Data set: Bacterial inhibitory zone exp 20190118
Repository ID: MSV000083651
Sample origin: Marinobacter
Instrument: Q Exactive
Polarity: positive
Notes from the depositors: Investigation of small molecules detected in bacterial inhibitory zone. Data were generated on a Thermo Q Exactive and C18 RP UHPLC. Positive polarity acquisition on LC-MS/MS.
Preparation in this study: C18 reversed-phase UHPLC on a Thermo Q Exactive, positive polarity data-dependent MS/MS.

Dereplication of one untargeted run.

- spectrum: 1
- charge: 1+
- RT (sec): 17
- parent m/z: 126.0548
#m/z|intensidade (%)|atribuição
56.9652|5|
84.9597|54|
102.9702|8|
108.0443|100|C6H6NO+ (H2O lost)
126.0549|91|precursor
//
C6H8NO2+; most likely C6H7NO2 as [M+H]+. No structure assigned. Likely class: Phenols.
Possible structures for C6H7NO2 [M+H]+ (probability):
- 4-aminobenzene-1,3-diol, Nc1ccc(O)cc1O, p=0.15
- 4-Aminocatechol, Nc1ccc(O)c(O)c1, p=0.12
- 3-aminobenzene-1,2-diol, Nc1cccc(O)c1O, p=0.07
- 2-aminobenzene-1,3-diol, Nc1c(O)cccc1O, p=0.05
- aminohydroquinone, Nc1cc(O)ccc1O, p=0.04
- none of these, p=0.57

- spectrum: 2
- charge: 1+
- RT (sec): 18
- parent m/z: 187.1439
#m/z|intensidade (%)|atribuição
58.0656|88|C3H8N+
70.0654|9|C4H8N+
88.0755|7|C4H10NO+ (C5H9NO lost)
98.0963|5|C6H12N+ (C3H7NO2 lost)
112.0755|9|C6H10NO+ (C3H9NO lost)
124.1120|12|C8H14N+ (CH5NO2 lost)
151.1225|6|C9H15N2+ (2 H2O lost)
169.1335|11|C9H17N2O+ (H2O lost)
170.1413|4|
187.1439|100|precursor
//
Composition C9H19N2O2+; not identified further.

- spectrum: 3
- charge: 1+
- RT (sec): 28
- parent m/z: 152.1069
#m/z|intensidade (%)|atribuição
70.9421|8|
88.9524|5|
107.0490|100|C7H7O+ (C2H7N lost)
111.9684|18|
128.9865|10|
129.9782|8|
152.1069|15|precursor
//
Composition C9H14NO+; not identified further.

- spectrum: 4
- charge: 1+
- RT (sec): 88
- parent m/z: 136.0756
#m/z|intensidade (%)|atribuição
55.9348|8|
72.9372|4|
91.0542|100|C7H7+ (CH3NO lost)
92.0575|4|
126.9556|4|
136.0764|17|precursor
//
Composition C8H10NO+; not identified further. Likely class: Benzene and substituted derivatives.

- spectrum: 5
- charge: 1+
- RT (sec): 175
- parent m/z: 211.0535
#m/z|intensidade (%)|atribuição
54.9588|6|
72.0447|100|C3H6NO+
84.9598|12|
124.0214|15|C6H6NS+ (C3H5NO2 lost)
162.0781|9|
207.9050|7|
211.0542|15|precursor
//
Best ion formula, uncertain: C9H11N2O2S+.

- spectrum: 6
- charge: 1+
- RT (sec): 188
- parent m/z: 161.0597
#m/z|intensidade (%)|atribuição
84.9598|8|
103.0541|4|C8H7+ (C2H2O2 lost)
105.0334|100|C7H5O+ (C3H4O lost)
105.0699|5|C8H9+ (C2O2 lost)
111.9692|4|
115.0541|19|C9H7+ (CH2O2 lost)
117.0698|10|C9H9+ (CO2 lost)
127.1526|4|
133.0649|71|C9H9O+ (CO lost)
133.0746|10|
161.0597|52|precursor
//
Composition C10H9O2+; not identified further.

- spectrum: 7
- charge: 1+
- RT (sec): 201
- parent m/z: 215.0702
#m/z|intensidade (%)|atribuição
84.9597|24|
100.9980|4|
102.9703|6|
121.0284|100|C7H5O2+ (C6H6O lost)
157.0261|11|
158.9278|18|
176.9386|19|
198.1489|7|
204.9329|7|
210.1374|4|
215.0703|43|precursor
//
C13H11O3+; most likely C13H10O3 as [M+H]+. No structure assigned.
Possible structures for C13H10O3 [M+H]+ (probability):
- Phenyl salicylate, O=C(Oc1ccccc1)c1ccccc1O, p=0.22
- 4,4'-Dihydroxybenzophenone, O=C(c1ccc(O)cc1)c1ccc(O)cc1, p=0.19
- 2,4'-Dihydroxybenzophenone, O=C(c1ccc(O)cc1)c1ccccc1O, p=0.12
- 2,2'-Dihydroxybenzophenone, O=C(c1ccccc1O)c1ccccc1O, p=0.08
- none of these, p=0.39

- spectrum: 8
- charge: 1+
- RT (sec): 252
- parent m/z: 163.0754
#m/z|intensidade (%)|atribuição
56.9653|8|
72.9374|13|
90.9477|5|
100.0244|9|
105.0336|100|C7H5O+ (C3H6O lost)
106.0371|6|
113.9636|30|
116.9664|7|
131.9742|9|
134.9238|4|
139.9820|16|
140.0299|13|
163.0751|22|precursor
//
Composition C10H11O2+; not identified further.
Possible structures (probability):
- Benzoylacetone, CC(=O)CC(=O)c1ccccc1 as [M+H]+, p=0.30
- Allyl benzoate, C=CCOC(=O)c1ccccc1 as [M+H]+, p=0.06
- 2-hydroxypropyl benzoate, CC(O)COC(=O)c1ccccc1 as [M+H-H2O]+, p=0.05
- 3-hydroxypropyl benzoate, O=C(OCCCO)c1ccccc1 as [M+H-H2O]+, p=0.03
- none of these, p=0.56

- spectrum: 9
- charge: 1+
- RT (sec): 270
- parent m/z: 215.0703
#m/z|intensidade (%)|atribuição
84.9598|24|
95.0489|6|C6H7O+
121.0284|100|C7H5O2+ (C6H6O lost)
122.0320|7|
157.0266|7|
158.9279|12|
176.9385|19|
204.9335|7|
215.0698|28|precursor
//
C13H11O3+; most likely C13H10O3 as [M+H]+. No structure assigned.
Possible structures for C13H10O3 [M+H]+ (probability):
- Phenyl salicylate, O=C(Oc1ccccc1)c1ccccc1O, p=0.22
- 4,4'-Dihydroxybenzophenone, O=C(c1ccc(O)cc1)c1ccc(O)cc1, p=0.19
- 2,4'-Dihydroxybenzophenone, O=C(c1ccc(O)cc1)c1ccccc1O, p=0.12
- 2,2'-Dihydroxybenzophenone, O=C(c1ccccc1O)c1ccccc1O, p=0.08
- none of these, p=0.39

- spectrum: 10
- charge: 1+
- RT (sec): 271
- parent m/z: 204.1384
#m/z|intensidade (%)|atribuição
55.0548|4|C4H7+
56.9652|4|
79.0545|14|C6H7+
83.0855|13|C6H11+
84.9598|6|
105.0331|9|C7H5O+ (C6H13N lost)
113.9638|13|
122.0600|100|C7H8NO+ (C6H10 lost)
131.9738|8|
170.0483|6|
204.1382|69|precursor
//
Composition C13H18NO+; not identified further.

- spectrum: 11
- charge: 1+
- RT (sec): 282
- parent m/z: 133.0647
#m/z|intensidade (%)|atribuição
55.0183|3|C3H3O+ (C6H6 lost)
62.9632|2|
64.0093|2|
79.0541|4|C6H7+ (C3H2O lost)
89.0017|4|
91.0541|7|C7H7+ (C2H2O lost)
99.0030|6|
105.0698|37|C8H9+ (CO lost)
122.0195|8|
133.0647|100|precursor
//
Composition C9H9O+; not identified further.

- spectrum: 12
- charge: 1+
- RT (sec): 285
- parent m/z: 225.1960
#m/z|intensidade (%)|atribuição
55.0547|2|C4H7+
61.0400|7|
83.0856|9|C6H11+ (*C1CCCCC1)
100.1120|52|C6H14N+ (*NC1CCCCC1)
143.1179|11|C7H15N2O+ (*NC(=O)NC1CCCCC1)
225.1961|100|precursor
//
[M+H]+ of C13H24N2O: Dicyclohexylurea, O=C(NC1CCCCC1)NC1CCCCC1. Likely class: Organic carbonic acids and derivatives.
Possible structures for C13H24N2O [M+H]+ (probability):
- Dicyclohexylurea, O=C(NC1CCCCC1)NC1CCCCC1, p=0.99
- none of these, p=0.01

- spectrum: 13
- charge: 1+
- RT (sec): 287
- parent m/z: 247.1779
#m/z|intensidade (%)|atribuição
91.0540|7|C7H7+
103.0541|7|C8H7+
115.0542|4|C9H7+
117.0698|9|C9H9+
124.0866|21|
131.0494|6|
193.0166|3|
203.0859|7|
211.0282|3|
219.1164|4|
228.0912|3|
229.1012|12|
247.1780|100|precursor
//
[M+Na]+ of C13H24N2O: Dicyclohexylurea, O=C(NC1CCCCC1)NC1CCCCC1. Likely class: Organic carbonic acids and derivatives. This ion alone may not settle the call.

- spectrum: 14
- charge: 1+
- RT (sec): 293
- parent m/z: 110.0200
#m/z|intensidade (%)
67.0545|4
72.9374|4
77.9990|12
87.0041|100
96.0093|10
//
Not annotated.

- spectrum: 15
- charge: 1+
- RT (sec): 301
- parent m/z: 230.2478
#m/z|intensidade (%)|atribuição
57.0703|8|C4H9+
58.0656|4|C3H8N+
58.9051|5|
62.0604|14|C2H8NO+
71.0859|6|C5H11+
148.0755|8|
198.0083|5|
206.9285|10|
208.9382|6|
212.2366|7|C14H30N+ (H2O lost)
230.2477|100|precursor
//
Composition C14H32NO+; not identified further.

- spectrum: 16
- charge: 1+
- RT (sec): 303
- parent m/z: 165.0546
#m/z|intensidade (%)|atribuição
81.0700|8|C6H9+ (C3O3 lost)
100.0243|6|
107.0604|4|
109.0651|4|C7H9O+ (C2O2 lost)
113.9637|4|
115.9643|3|
123.0440|80|C7H7O2+ (C2H2O lost)
123.0809|3|
124.0873|4|
137.0597|23|C8H9O2+ (CO lost)
141.9783|6|
142.0252|6|
142.9667|4|
148.0869|5|
165.0546|100|precursor
//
Composition C9H9O3+; not identified further.

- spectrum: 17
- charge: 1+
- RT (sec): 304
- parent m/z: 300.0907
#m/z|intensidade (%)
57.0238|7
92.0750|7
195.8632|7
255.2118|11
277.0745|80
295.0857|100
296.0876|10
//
Unknown.

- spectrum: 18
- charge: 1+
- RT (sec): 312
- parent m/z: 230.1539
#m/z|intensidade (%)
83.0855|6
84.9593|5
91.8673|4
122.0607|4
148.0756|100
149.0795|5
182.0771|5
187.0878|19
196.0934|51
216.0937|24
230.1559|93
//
No annotation.

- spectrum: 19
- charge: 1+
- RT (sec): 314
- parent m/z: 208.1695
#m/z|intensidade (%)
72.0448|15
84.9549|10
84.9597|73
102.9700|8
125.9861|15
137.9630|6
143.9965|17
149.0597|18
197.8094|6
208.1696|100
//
Not annotated.

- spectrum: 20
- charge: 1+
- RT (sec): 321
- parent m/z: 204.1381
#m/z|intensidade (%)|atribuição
55.0183|22|C3H3O+
55.0547|5|C4H7+
68.0498|7|C4H6N+
78.0076|6|
78.8838|5|
83.0858|6|C6H11+
84.9599|8|
91.8654|5|
94.0651|9|C6H8N+
113.9637|61|
122.0599|100|C7H8NO+ (C6H10 lost)
131.9742|22|
154.9909|7|
162.1280|6|C11H16N+ (C2H2O lost)
204.1382|78|precursor
//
Composition C13H18NO+; not identified further.
